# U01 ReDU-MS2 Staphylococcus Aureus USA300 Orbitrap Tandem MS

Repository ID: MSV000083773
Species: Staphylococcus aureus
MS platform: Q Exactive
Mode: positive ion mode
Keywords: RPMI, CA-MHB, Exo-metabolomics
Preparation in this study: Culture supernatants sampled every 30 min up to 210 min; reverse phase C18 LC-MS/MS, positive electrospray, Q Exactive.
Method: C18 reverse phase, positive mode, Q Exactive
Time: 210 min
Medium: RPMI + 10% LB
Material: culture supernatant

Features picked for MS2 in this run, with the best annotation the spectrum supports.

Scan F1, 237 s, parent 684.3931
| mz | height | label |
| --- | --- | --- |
| 427.291 | 41 |  |
| 357.221 | 36 |  |
| 356.218 | 194 | C17H30N3O5+ |
| 244.138 | 71 |  |
| 243.134 | 614 | C11H19N2O4+ |
| 231.118 | 88 |  |
| 230.114 | 1000 | C9H16N3O4+ |
| 215.139 | 251 | C10H19N2O3+ |
| 213.087 | 96 | C9H13N2O4+ |
| 185.165 | 71 | C10H21N2O+ |
| 133.061 | 61 | C4H9N2O3+ |
| 86.097 | 424 | C5H12N+ |
| 72.081 | 34 |  |
| 70.065 | 421 | C4H8N+ |
Interpretation: C31H54N7O10+; most likely C31H53N7O10 as [M+H]+. No structure assigned. (p = 0.98)

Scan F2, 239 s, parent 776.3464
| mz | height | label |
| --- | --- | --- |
| 412.190 | 62 |  |
| 411.188 | 319 |  |
| 383.193 | 57 |  |
| 230.114 | 117 | C9H16N3O4+ |
| 225.124 | 127 | C11H17N2O3+ |
| 204.106 | 74 |  |
| 203.103 | 1000 | C8H15N2O4+ |
| 197.129 | 264 | C10H17N2O2+ |
| 159.077 | 294 | C6H11N2O3+ |
| 136.076 | 412 | C8H10NO+ |
| 88.039 | 65 | C3H6NO2+ |
| 86.097 | 81 | C5H12N+ |
| 70.065 | 821 | C4H8N+ |
| 70.029 | 117 | C3H4NO+ |
Interpretation: C35H50N7O13+; most likely C35H49N7O13 as [M+H]+. No structure assigned. (p = 0.91).
Chance of each structure for C35H49N7O13 [M+H]+: 0.13 CC(C)CC(NC(=O)C1CCC(=O)N1)C(=O)NC(CC(=O)O)C(=O)NC(C)C(=O)NC(Cc1ccc(O)cc1)C(=O)N1CCCC1C(=O)NC(CO)C(=O)O (in silico) | 0.05 CCC(C)C(NC(=O)C1CCC(=O)N1)C(=O)NC(CC(=O)O)C(=O)NC(C)C(=O)NC(Cc1ccc(O)cc1)C(=O)N1CCCC1C(=O)NC(CO)C(=O)O (in silico) | 0.82 other

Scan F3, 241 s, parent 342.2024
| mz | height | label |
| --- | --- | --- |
| 245.129 | 126 | C14H17N2O2+ (loss of C2H11NO3) |
| 229.155 | 45 | C11H21N2O3+ |
| 225.124 | 53 | C11H17N2O3+ |
| 211.144 | 47 | C11H19N2O2+ |
| 198.133 | 51 |  |
| 197.129 | 564 | C10H17N2O2+ |
| 183.150 | 58 | C10H19N2O+ |
| 129.066 | 188 | C5H9N2O2+ |
| 119.090 | 52 |  |
| 118.086 | 1000 | C5H12NO2+ |
| 86.097 | 304 | C5H12N+ |
| 84.044 | 153 | C4H6NO+ |
| 72.081 | 791 | C4H10N+ |
| 70.065 | 202 | C4H8N+ |
Interpretation: The ion is C16H28N3O5+. (p = 1.00).
Chance of each structure: 0.11 Glu-Ile-Val, CCC(C)C(NC(=O)C(N)CCC(=O)O)C(=O)NC(C(=O)O)C(C)C as [M+H-H2O]+ | 0.09 CCC(C)C(NC(=O)C1CCC(=O)N1)C(=O)NC(C(=O)O)C(C)C as [M+H]+ (in silico) | 0.80 other

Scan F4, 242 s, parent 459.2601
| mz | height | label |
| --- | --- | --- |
| 459.260 | 63 | C24H35N4O5+ (precursor) |
| 361.195 | 53 |  |
| 360.192 | 246 | C19H26N3O4+ (loss of C5H9NO) |
| 264.142 | 50 |  |
| 263.139 | 270 | C14H19N2O3+ |
| 197.129 | 312 | C10H17N2O2+ |
| 169.134 | 341 | C9H17N2O+ |
| 126.055 | 83 | C6H8NO2+ |
| 116.071 | 45 | C5H10NO2+ |
| 98.060 | 80 | C5H8NO+ |
| 86.097 | 146 | C5H12N+ |
| 72.081 | 124 | C4H10N+ |
| 71.069 | 44 |  |
| 70.065 | 1000 | C4H8N+ |
Interpretation: C24H35N4O5+; most likely C24H34N4O5 as [M+H]+. No structure assigned. Likely class: Polypeptides. (p = 0.98).
Chance of each structure for C24H34N4O5 [M+H]+: 0.22 CC(C)C(N)C(=O)N1CCCC1C(=O)N1CCCC1C(=O)NC(Cc1ccccc1)C(=O)O (in silico) | 0.78 other

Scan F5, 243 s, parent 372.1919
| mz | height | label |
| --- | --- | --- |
| 372.192 | 128 | C20H26N3O4+ (precursor) |
| 275.139 | 193 | C15H19N2O3+ (loss of C5H7NO) |
| 258.132 | 97 |  |
| 257.128 | 571 | C15H17N2O2+ |
| 230.137 | 65 |  |
| 229.134 | 418 | C14H17N2O+ |
| 202.143 | 128 |  |
| 201.139 | 1000 | C13H17N2+ |
| 133.084 | 86 |  |
| 132.081 | 931 | C9H10N+ |
| 128.071 | 562 | C6H10NO2+ |
| 120.081 | 40 | C8H10N+ |
| 84.081 | 186 | C5H10N+ |
| 70.065 | 196 | C4H8N+ |
Interpretation: C20H26N3O4+; most likely C20H25N3O4 as [M+H]+. No structure assigned. Likely class: Carboxylic acids and derivatives. (p = 0.97)

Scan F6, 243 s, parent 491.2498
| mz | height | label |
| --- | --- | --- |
| 491.249 | 135 | C24H35N4O7+ (precursor) |
| 374.171 | 74 | C19H24N3O5+ |
| 344.182 | 214 | C15H26N3O6+ |
| 245.128 | 152 | C14H17N2O2+ |
| 229.119 | 213 | C10H17N2O4+ |
| 227.103 | 224 | C10H15N2O4+ |
| 217.134 | 218 | C13H17N2O+ |
| 199.108 | 191 | C9H15N2O3+ |
| 183.113 | 95 | C9H15N2O2+ |
| 120.081 | 278 | C8H10N+ |
| 102.055 | 64 | C4H8NO2+ |
| 86.097 | 96 | C5H12N+ |
| 72.081 | 47 | C4H10N+ |
| 70.065 | 1000 | C4H8N+ |
Interpretation: C24H35N4O7+; most likely C24H34N4O7 as [M+H]+. No structure assigned. (p = 0.99).
Chance of each structure for C24H34N4O7 [M+H]+: 0.23 CC(C)C(NC(=O)C(CCC(=O)O)NC(=O)C1CCCN1C(=O)C(N)Cc1ccccc1)C(=O)O (in silico) | 0.77 other

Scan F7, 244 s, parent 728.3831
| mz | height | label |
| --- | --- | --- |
| 515.292 | 52 |  |
| 514.287 | 180 |  |
| 397.207 | 167 | C17H33O10+ |
| 369.213 | 97 | C16H33O9+ |
| 337.800 | 53 |  |
| 285.127 | 208 |  |
| 284.124 | 1000 | C12H18N3O5+ |
| 187.108 | 55 | C8H15N2O3+ |
| 155.082 | 702 | C7H11N2O2+ |
| 127.087 | 77 | C6H11N2O+ |
| 102.055 | 198 | C4H8NO2+ |
| 86.097 | 352 | C5H12N+ |
| 72.081 | 96 | C4H10N+ |
| 70.065 | 985 | C4H8N+ |
Interpretation: C32H54N7O12+; most likely C32H53N7O12 as [M+H]+. No structure assigned. (p = 0.97)

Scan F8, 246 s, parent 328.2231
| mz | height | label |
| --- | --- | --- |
| 213.160 | 240 | C11H21N2O2+ |
| 186.169 | 65 |  |
| 185.165 | 441 | C10H21N2O+ |
| 117.074 | 36 |  |
| 116.071 | 1000 | C5H10NO2+ |
| 86.096 | 388 | C5H12N+ |
| 72.081 | 348 | C4H10N+ |
| 70.065 | 168 | C4H8N+ |
Interpretation: The ion is C16H30N3O4+. (p = 1.00)

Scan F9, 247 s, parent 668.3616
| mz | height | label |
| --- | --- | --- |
| 441.254 | 58 |  |
| 440.250 | 232 |  |
| 230.158 | 109 |  |
| 229.155 | 1000 | C11H21N2O3+ |
| 213.107 | 62 |  |
| 212.103 | 653 | C9H14N3O3+ |
| 201.124 | 90 | C9H17N2O3+ |
| 195.077 | 87 | C9H11N2O3+ |
| 184.108 | 132 | C8H14N3O2+ |
| 183.150 | 42 | C10H19N2O+ |
| 167.082 | 134 | C8H11N2O2+ |
| 86.096 | 37 |  |
| 71.069 | 31 |  |
| 70.065 | 938 | C4H8N+ |
Interpretation: C30H50N7O10+; most likely C30H49N7O10 as [M+H]+. No structure assigned. (p = 1.00)

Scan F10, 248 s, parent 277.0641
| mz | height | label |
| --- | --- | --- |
| 277.064 | 135 | C13H13N2O3S+ (precursor) |
| 272.183 | 32 |  |
| 259.054 | 196 | C13H11N2O2S+ (loss of H2O) |
| 226.776 | 36 |  |
| 215.064 | 52 | C12H11N2S+ (loss of CH2O3) |
| 203.064 | 42 | C11H11N2S+ (loss of C2H2O3) |
| 138.923 | 31 |  |
| 133.015 | 38 |  |
| 132.012 | 1000 | C4H6NO2S+ |
| 120.156 | 33 |  |
| 100.974 | 33 |  |
| 86.006 | 129 | C3H4NS+ |
| 70.065 | 35 |  |
| 69.070 | 41 | C5H9+ |
Interpretation: C13H13N2O3S+; most likely C13H12N2O3S as [M+H]+. No structure assigned. (p = 0.77)

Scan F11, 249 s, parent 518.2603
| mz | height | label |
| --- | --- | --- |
| 518.259 | 1000 | C23H37N5NaO7+ (precursor) |
| 505.970 | 47 |  |
| 470.922 | 54 |  |
| 420.193 | 192 |  |
| 419.190 | 989 | C18H28N4NaO6+ (loss of C5H9NO) |
| 373.184 | 271 | C16H27N3O7+• |
| 306.106 | 831 |  |
| 270.771 | 45 |  |
| 191.043 | 39 |  |
| 104.053 | 55 |  |
| 89.955 | 38 |  |
| 86.096 | 336 | C5H12N+ |
| 72.081 | 241 | C4H10N+ |
| 70.065 | 423 | C4H8N+ |
Interpretation: C23H37N5NaO7+; most likely C23H37N5O7 as [M+Na]+. No structure assigned. (p = 0.91).
Chance of each structure for C23H37N5O7 [M+Na]+: 0.15 CCC(C)C(NC(=O)C1CCCN1C(=O)CNC(=O)C1CCC(=O)N1)C(=O)NC(C(=O)O)C(C)C (in silico) | 0.07 CC(C)CC(NC(=O)C1CCCN1C(=O)CNC(=O)C1CCC(=O)N1)C(=O)NC(C(=O)O)C(C)C (in silico) | 0.78 other

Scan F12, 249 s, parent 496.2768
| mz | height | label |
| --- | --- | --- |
| 379.198 | 73 | C18H27N4O5+ |
| 352.206 | 80 |  |
| 351.203 | 452 | C17H27N4O4+ |
| 328.223 | 32 |  |
| 267.117 | 35 |  |
| 266.114 | 266 | C12H16N3O4+ |
| 211.144 | 31 |  |
| 184.153 | 40 |  |
| 183.150 | 378 | C10H19N2O+ |
| 183.077 | 58 | C8H11N2O3+ |
| 71.069 | 38 |  |
| 70.065 | 1000 | C4H8N+ |
Interpretation: C23H38N5O7+; most likely C23H37N5O7 as [M+H]+. No structure assigned. (p = 0.94).
Chance of each structure for C23H37N5O7 [M+H]+: 0.08 CCC(C)C(NC(=O)C1CCCN1C(=O)CNC(=O)C1CCC(=O)N1)C(=O)NC(C(=O)O)C(C)C (in silico) | 0.06 CC(C)CC(NC(=O)C1CCCN1C(=O)CNC(=O)C1CCC(=O)N1)C(=O)NC(C(=O)O)C(C)C (in silico) | 0.86 other

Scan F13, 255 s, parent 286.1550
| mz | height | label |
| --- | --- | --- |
| 246.132 | 171 |  |
| 245.128 | 1000 | C14H17N2O2+ (loss of C2H3N) |
| 217.134 | 46 | C13H17N2O+ (loss of C3H3NO) |
| 121.084 | 48 |  |
| 120.081 | 635 | C8H10N+ |
| 98.060 | 143 | C5H8NO+ |
| 70.065 | 281 | C4H8N+ |
Interpretation: Best ion formula, uncertain: C16H20N3O2+. (p = 0.79)

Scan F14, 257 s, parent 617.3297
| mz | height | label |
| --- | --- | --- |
| 317.190 | 89 |  |
| 316.187 | 650 | C14H26N3O5+ |
| 302.149 | 62 |  |
| 284.139 | 92 | C16H18N3O2+ |
| 219.134 | 67 | C9H19N2O4+ |
| 217.134 | 147 | C13H17N2O+ |
| 211.144 | 488 | C11H19N2O2+ |
| 184.153 | 112 |  |
| 183.150 | 914 | C10H19N2O+ |
| 155.082 | 451 | C7H11N2O2+ |
| 127.087 | 473 | C6H11N2O+ |
| 120.081 | 191 | C8H10N+ |
| 86.096 | 188 | C5H12N+ |
| 70.065 | 1000 | C4H8N+ |
Interpretation: The ion is C30H45N6O8+. Likely class: Polypeptides. (p = 0.99)

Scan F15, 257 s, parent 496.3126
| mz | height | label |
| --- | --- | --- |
| 422.282 | 57 |  |
| 338.988 | 50 |  |
| 230.158 | 83 |  |
| 229.155 | 812 | C11H21N2O3+ |
| 224.777 | 40 |  |
| 188.051 | 59 |  |
| 183.149 | 56 | C10H19N2O+ |
| 155.082 | 279 | C7H11N2O2+ |
| 127.087 | 164 | C6H11N2O+ |
| 116.071 | 78 | C5H10NO2+ |
| 86.097 | 345 | C5H12N+ |
| 72.081 | 53 | C4H10N+ |
| 71.883 | 33 |  |
| 70.065 | 1000 | C4H8N+ |
Interpretation: C24H42N5O6+; most likely C24H41N5O6 as [M+H]+. No structure assigned. Likely class: Polypeptides. (p = 0.95)

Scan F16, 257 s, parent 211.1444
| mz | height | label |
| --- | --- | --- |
| 211.144 | 1000 | C11H19N2O2+ (precursor) |
| 183.149 | 89 | C10H19N2O+ (loss of CO) |
| 171.149 | 32 |  |
| 171.113 | 39 | C8H15N2O2+ (loss of C3H4) |
| 170.097 | 32 |  |
| 147.031 | 67 |  |
| 146.962 | 32 |  |
| 138.128 | 32 | C9H16N+ (loss of C2H3NO2) |
| 130.087 | 67 | C6H12NO2+ (loss of C5H7N) |
| 114.092 | 37 | C6H12NO+ (loss of C5H7NO) |
| 88.953 | 82 |  |
| 86.097 | 173 | C5H12N+ |
| 74.024 | 63 | C2H4NO2+ |
| 70.065 | 412 | C4H8N+ |
Interpretation: The ion is C11H19N2O2+. Likely class: Carboxylic acids and derivatives. May be an in-source fragment. (p = 0.99)

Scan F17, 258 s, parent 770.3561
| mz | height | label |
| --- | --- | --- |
| 442.182 | 190 | C19H28N3O9+ |
| 329.098 | 93 | C13H17N2O8+ |
| 311.088 | 31 |  |
| 231.117 | 118 |  |
| 230.114 | 1000 | C9H16N3O4+ |
| 213.087 | 124 | C9H13N2O4+ |
| 133.061 | 63 | C4H9N2O3+ |
| 102.055 | 161 | C4H8NO2+ |
| 86.097 | 759 | C5H12N+ |
| 72.081 | 71 | C4H10N+ |
| 70.065 | 681 | C4H8N+ |
Interpretation: C33H52N7O14+; most likely C33H51N7O14 as [M+H]+. No structure assigned. (p = 0.95)

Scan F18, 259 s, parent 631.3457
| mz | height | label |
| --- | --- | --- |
| 330.202 | 434 | C15H28N3O5+ |
| 302.150 | 46 | C16H20N3O3+ |
| 245.128 | 52 | C14H17N2O2+ |
| 233.150 | 47 | C10H21N2O4+ |
| 217.133 | 95 | C13H17N2O+ |
| 211.144 | 421 | C11H19N2O2+ |
| 184.153 | 55 |  |
| 183.150 | 930 | C10H19N2O+ |
| 155.082 | 413 | C7H11N2O2+ |
| 127.087 | 453 | C6H11N2O+ |
| 120.081 | 179 | C8H10N+ |
| 116.071 | 55 | C5H10NO2+ |
| 86.096 | 189 | C5H12N+ |
| 70.065 | 1000 | C4H8N+ |
Interpretation: The ion is C31H47N6O8+. Likely class: Polypeptides. (p = 0.99)

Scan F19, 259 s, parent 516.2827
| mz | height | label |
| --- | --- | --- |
| 302.150 | 31 |  |
| 216.143 | 113 |  |
| 215.139 | 1000 | C10H19N2O3+ |
| 155.082 | 264 | C7H11N2O2+ |
| 127.087 | 347 | C6H11N2O+ |
| 120.081 | 112 | C8H10N+ |
| 86.097 | 65 | C5H12N+ |
| 72.081 | 53 | C4H10N+ |
| 70.065 | 643 | C4H8N+ |
Interpretation: C26H38N5O6+; most likely C26H37N5O6 as [M+H]+. No structure assigned. Likely class: Polypeptides. (p = 0.99).
Chance of each structure for C26H37N5O6 [M+H]+: 0.20 CC(C)C(NC(=O)C1CCCN1C(=O)C(Cc1ccccc1)NC(=O)C1CCCN1C(=O)CN)C(=O)O (in silico) | 0.80 other

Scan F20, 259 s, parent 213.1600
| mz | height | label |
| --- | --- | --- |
| 213.160 | 1000 | C11H21N2O2+ (precursor) |
| 185.165 | 402 | C10H21N2O+ (loss of CO) |
| 173.031 | 117 |  |
| 172.957 | 95 |  |
| 168.139 | 119 | C10H18NO+ (loss of CH3NO) |
| 150.014 | 568 |  |
| 149.940 | 216 |  |
| 143.997 | 63 |  |
| 140.144 | 496 | C9H18N+ (loss of C2H3NO2) |
| 132.102 | 206 | C6H14NO2+ (loss of C5H7N) |
| 132.004 | 73 |  |
| 86.097 | 902 | C5H12N+ |
| 84.960 | 221 |  |
| 72.081 | 526 | C4H10N+ |
Interpretation: The ion is C11H21N2O2+. (p = 0.99)

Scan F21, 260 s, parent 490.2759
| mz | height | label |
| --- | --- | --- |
| 311.197 | 165 | C16H27N2O4+ |
| 263.139 | 156 | C14H19N2O3+ |
| 255.170 | 558 | C13H23N2O3+ |
| 227.175 | 704 | C12H23N2O2+ |
| 217.134 | 120 | C13H17N2O+ |
| 185.165 | 118 | C10H21N2O+ |
| 128.107 | 126 | C7H14NO+ |
| 120.081 | 230 | C8H10N+ |
| 116.071 | 1000 | C5H10NO2+ |
| 114.092 | 516 | C6H12NO+ |
| 104.053 | 196 |  |
| 86.097 | 286 | C5H12N+ |
| 72.081 | 546 | C4H10N+ |
| 70.065 | 520 | C4H8N+ |
Interpretation: C22H40N3O9+; most likely C22H39N3O9 as [M+H]+. No structure assigned. Likely class: Carboxylic acids and derivatives. (p = 0.92)

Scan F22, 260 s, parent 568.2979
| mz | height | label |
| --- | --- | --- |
| 437.203 | 45 | C20H29N4O7+ |
| 409.208 | 73 | C19H29N4O6+ |
| 338.135 | 128 | C15H20N3O6+ |
| 329.226 | 49 |  |
| 328.223 | 246 | C16H30N3O4+ |
| 241.082 | 42 | C10H13N2O5+ |
| 231.170 | 32 |  |
| 197.129 | 267 | C10H17N2O2+ |
| 170.137 | 91 |  |
| 169.134 | 973 | C9H17N2O+ |
| 84.044 | 57 | C4H6NO+ |
| 72.081 | 35 |  |
| 71.069 | 40 |  |
| 70.065 | 1000 | C4H8N+ |
Interpretation: C26H42N5O9+; most likely C26H41N5O9 as [M+H]+. No structure assigned. Likely class: Polypeptides. (p = 0.99).
Chance of each structure for C26H41N5O9 [M+H]+: 0.12 CC(C)CC(NC(=O)C(NC(=O)C1CCCN1C(=O)C(CCC(=O)O)NC(=O)C1CCC(=O)N1)C(C)C)C(=O)O (in silico) | 0.88 other

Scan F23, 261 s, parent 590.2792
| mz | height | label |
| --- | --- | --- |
| 590.279 | 562 | C26H41N5NaO9+ (precursor) |
| 477.196 | 353 | C20H30N4NaO8+ |
| 378.127 | 239 |  |
| 350.205 | 528 |  |
| 263.064 | 94 | C10H12N2NaO5+ |
| 237.121 | 704 | C10H18N2NaO3+ |
| 235.069 | 76 |  |
| 217.133 | 139 | C13H17N2O+ |
| 213.088 | 88 | C9H13N2O4+ |
| 136.076 | 79 | C8H10NO+ |
| 120.081 | 230 | C8H10N+ |
| 116.071 | 167 | C5H10NO2+ |
| 86.097 | 226 | C5H12N+ |
| 70.065 | 1000 | C4H8N+ |
Interpretation: C26H41N5NaO9+; most likely C26H41N5O9 as [M+Na]+. No structure assigned. (p = 0.98)

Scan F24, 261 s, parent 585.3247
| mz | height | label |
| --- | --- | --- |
| 437.202 | 32 |  |
| 409.209 | 74 | C19H29N4O6+ |
| 338.135 | 136 | C15H20N3O6+ |
| 329.227 | 81 |  |
| 328.223 | 371 | C16H30N3O4+ |
| 241.082 | 67 | C10H13N2O5+ |
| 231.170 | 36 |  |
| 197.129 | 305 | C10H17N2O2+ |
| 170.137 | 112 |  |
| 169.134 | 877 | C9H17N2O+ |
| 86.097 | 65 | C5H12N+ |
| 72.081 | 97 | C4H10N+ |
| 70.065 | 1000 | C4H8N+ |
Interpretation: The ion is C26H45N6O9+. (p = 1.00)

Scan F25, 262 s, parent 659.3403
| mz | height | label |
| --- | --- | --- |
| 345.185 | 66 |  |
| 344.182 | 411 | C15H26N3O6+ |
| 247.129 | 40 |  |
| 245.128 | 44 | C14H17N2O2+ |
| 229.118 | 161 | C10H17N2O4+ |
| 228.106 | 43 |  |
| 227.103 | 370 | C10H15N2O4+ |
| 217.134 | 90 | C13H17N2O+ |
| 199.108 | 297 | C9H15N2O3+ |
| 183.113 | 47 | C9H15N2O2+ |
| 169.097 | 357 | C8H13N2O2+ |
| 141.103 | 429 | C7H13N2O+ |
| 120.081 | 370 | C8H10N+ |
| 70.065 | 1000 | C4H8N+ |
Interpretation: C32H47N6O9+; most likely C32H46N6O9 as [M+H]+. No structure assigned. (p = 1.00).
Chance of each structure for C32H46N6O9 [M+H]+: 0.24 CC(N)C(=O)N1CCCC1C(=O)NC(Cc1ccccc1)C(=O)N1CCCC1C(=O)NC(CCC(=O)O)C(=O)NC(C(=O)O)C(C)C (in silico) | 0.76 other

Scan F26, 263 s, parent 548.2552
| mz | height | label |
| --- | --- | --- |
| 248.114 | 74 |  |
| 247.111 | 1000 | C10H19N2O3S+ |
| 155.082 | 390 | C7H11N2O2+ |
| 127.087 | 383 | C6H11N2O+ |
| 120.081 | 185 | C8H10N+ |
| 116.071 | 32 |  |
| 86.096 | 71 | C5H12N+ |
| 70.065 | 988 | C4H8N+ |
Interpretation: The ion is C26H38N5O6S+. Likely class: Polypeptides. (p = 1.00)

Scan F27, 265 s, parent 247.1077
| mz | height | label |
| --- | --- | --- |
| 229.098 | 54 | C13H13N2O2+ (loss of H2O) |
| 205.098 | 198 | C11H13N2O2+ (loss of C2H2O) |
| 201.103 | 784 | C12H13N2O+ (loss of CH2O2) |
| 198.807 | 52 |  |
| 189.075 | 63 |  |
| 188.071 | 1000 | C11H10NO2+ from *C(Cc1c[nH]c2ccccc12)C(=O)O |
| 187.087 | 154 | C11H11N2O+ (loss of C2H4O2) |
| 170.060 | 51 | C11H8NO+ (loss of C2H7NO2) |
| 167.013 | 72 |  |
| 160.095 | 59 |  |
| 159.092 | 776 | C10H11N2+ tryptophan immonium |
| 146.060 | 173 | C9H8NO+ |
| 130.066 | 339 | C9H8N+ indolylmethyl (quinolinium) |
| 84.960 | 54 |  |
Interpretation: C13H14N2O3, seen as [M+H]+. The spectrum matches N-Acetyltryptophan, CC(O)=NC(Cc1c[nH]c2ccccc12)C(=O)O (MSI level 2). May be an in-source fragment of F26.

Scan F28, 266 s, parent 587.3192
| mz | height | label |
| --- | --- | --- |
| 287.180 | 117 |  |
| 286.176 | 869 | C13H24N3O4+ |
| 284.140 | 74 | C16H18N3O2+ |
| 230.114 | 57 | C9H16N3O4+ |
| 217.134 | 76 | C13H17N2O+ |
| 211.145 | 396 | C11H19N2O2+ |
| 189.124 | 127 | C8H17N2O3+ |
| 184.153 | 67 |  |
| 183.150 | 810 | C10H19N2O+ |
| 155.082 | 486 | C7H11N2O2+ |
| 127.087 | 469 | C6H11N2O+ |
| 120.081 | 158 | C8H10N+ |
| 86.097 | 166 | C5H12N+ |
| 70.065 | 1000 | C4H8N+ |
Interpretation: C29H43N6O7+; most likely C29H42N6O7 as [M+H]+. No structure assigned. (p = 0.99).
Chance of each structure for C29H42N6O7 [M+H]+: 0.18 CC(C)CC(NC(=O)C1CCCN1C(=O)C(Cc1ccccc1)NC(=O)C1CCCN1C(=O)CN)C(=O)NCC(=O)O (in silico) | 0.82 other

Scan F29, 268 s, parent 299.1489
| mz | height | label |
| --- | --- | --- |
| 165.076 | 151 | C6H13O5+ |
| 147.065 | 191 | C6H11O4+ |
| 136.084 | 100 |  |
| 135.081 | 901 | C9H11O+ |
| 129.055 | 436 | C6H9O3+ |
| 119.086 | 50 | C9H11+ |
| 111.044 | 292 | C6H7O2+ |
| 107.086 | 521 | C8H11+ |
| 103.039 | 97 | C4H7O3+ |
| 99.044 | 83 | C5H7O2+ |
| 87.044 | 90 | C4H7O2+ |
| 85.029 | 249 | C4H5O2+ |
| 83.049 | 220 | C5H7O+ |
| 69.034 | 1000 | C4H5O+ |
Interpretation: C15H23O6+; most likely C15H22O6 as [M+H]+. No structure assigned. (p = 0.98).
Chance of each structure for C15H22O6 [M+H]+: 0.14 Cc1ccc(C2OCC(O)C(C(O)C(O)CO)O2)cc1C | 0.11 Cc1ccc(C2OC(CO)C(O)C(C(O)CO)O2)cc1C | 0.05 Cc1ccc(C2OCC(O)C(C(O)C(O)CO)O2)c(C)c1 | 0.70 other

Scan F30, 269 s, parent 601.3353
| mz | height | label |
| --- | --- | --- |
| 301.195 | 105 |  |
| 300.192 | 740 | C14H26N3O4+ |
| 284.140 | 86 | C16H18N3O2+ |
| 217.134 | 110 | C13H17N2O+ |
| 212.148 | 71 |  |
| 211.145 | 436 | C11H19N2O2+ |
| 203.140 | 72 | C9H19N2O3+ |
| 184.153 | 70 |  |
| 183.150 | 997 | C10H19N2O+ |
| 155.082 | 504 | C7H11N2O2+ |
| 127.087 | 440 | C6H11N2O+ |
| 120.081 | 185 | C8H10N+ |
| 86.097 | 162 | C5H12N+ |
| 70.065 | 1000 | C4H8N+ |
Interpretation: The ion is C30H45N6O7+. Likely class: Polypeptides. (p = 0.99)

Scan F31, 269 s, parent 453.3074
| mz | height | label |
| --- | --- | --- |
| 453.307 | 199 | C23H41N4O5+ (precursor) |
| 340.223 | 312 | C17H30N3O4+ |
| 240.179 | 42 |  |
| 239.176 | 350 | C13H23N2O2+ |
| 223.144 | 110 | C12H19N2O2+ |
| 216.143 | 54 |  |
| 215.139 | 1000 | C10H19N2O3+ |
| 211.181 | 496 | C12H23N2O+ |
| 195.150 | 237 | C11H19N2O+ |
| 155.118 | 40 |  |
| 154.159 | 345 | C10H20N+ |
| 98.097 | 159 | C6H12N+ |
| 86.097 | 140 | C5H12N+ |
| 70.065 | 681 | C4H8N+ |
Interpretation: C23H41N4O5+; most likely C23H40N4O5 as [M+H]+. No structure assigned. (p = 0.95)

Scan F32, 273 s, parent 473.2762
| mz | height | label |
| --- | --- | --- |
| 473.276 | 343 | C25H37N4O5+ (precursor) |
| 376.223 | 107 | C20H30N3O4+ (loss of C5H7NO) |
| 360.192 | 61 | C19H26N3O4+ |
| 279.170 | 127 | C15H23N2O3+ |
| 245.129 | 177 | C14H17N2O2+ |
| 229.155 | 180 | C11H21N2O3+ |
| 218.137 | 47 |  |
| 217.134 | 378 | C13H17N2O+ |
| 195.114 | 56 | C10H15N2O2+ |
| 167.118 | 44 | C9H15N2O+ |
| 126.055 | 153 | C6H8NO2+ |
| 120.081 | 336 | C8H10N+ |
| 98.060 | 145 | C5H8NO+ |
| 70.065 | 1000 | C4H8N+ |
Interpretation: C25H37N4O5+; most likely C25H36N4O5 as [M+H]+. No structure assigned. (p = 1.00).
Chance of each structure for C25H36N4O5 [M+H]+: 0.16 CC(C)CC(NC(=O)C(Cc1ccccc1)NC(=O)C1CCCN1C(=O)C1CCCN1)C(=O)O (in silico) | 0.07 CCC(C)C(NC(=O)C(Cc1ccccc1)NC(=O)C1CCCN1C(=O)C1CCCN1)C(=O)O (in silico) | 0.77 other

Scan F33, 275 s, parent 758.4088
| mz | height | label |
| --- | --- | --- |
| 345.185 | 75 |  |
| 344.182 | 447 | C15H26N3O6+ |
| 268.166 | 43 | C13H22N3O3+ |
| 247.129 | 33 |  |
| 245.129 | 104 | C14H17N2O2+ |
| 229.118 | 121 | C10H17N2O4+ |
| 227.103 | 318 | C10H15N2O4+ |
| 217.134 | 306 | C13H17N2O+ |
| 199.108 | 254 | C9H15N2O3+ |
| 171.113 | 43 | C8H15N2O2+ |
| 120.081 | 55 | C8H10N+ |
| 72.081 | 59 | C4H10N+ |
| 71.069 | 39 |  |
| 70.065 | 1000 | C4H8N+ |
Interpretation: The ion is C37H56N7O10+. (p = 0.99)
